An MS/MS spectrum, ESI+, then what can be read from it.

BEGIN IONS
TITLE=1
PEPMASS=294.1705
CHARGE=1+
75.0444 4 C3H7O2+
83.0493 2 C5H7O+
85.0286 3 C4H5O2+
101.0600 2 C5H9O2+
102.0553 2 C4H8NO2+
111.0444 2 C6H7O2+
121.0287 2 C7H5O2+
181.0503 2 C9H9O4+
276.1187 2
294.1709 100 C16H24NO4+ (precursor)
END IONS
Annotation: The ion is C16H24NO4+. RT 0.8 min.

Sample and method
Source given for the study: environmental samples
Instrument: Q Exactive
Preparation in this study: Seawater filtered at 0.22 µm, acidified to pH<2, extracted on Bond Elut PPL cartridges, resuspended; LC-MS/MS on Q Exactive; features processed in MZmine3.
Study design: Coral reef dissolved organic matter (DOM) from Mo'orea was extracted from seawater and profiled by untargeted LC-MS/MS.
Material: seawater DOM (PPL extract)
Setting: coral reef, Mo'orea
Method: Q Exactive LC-MS/MS, PPL extract
Data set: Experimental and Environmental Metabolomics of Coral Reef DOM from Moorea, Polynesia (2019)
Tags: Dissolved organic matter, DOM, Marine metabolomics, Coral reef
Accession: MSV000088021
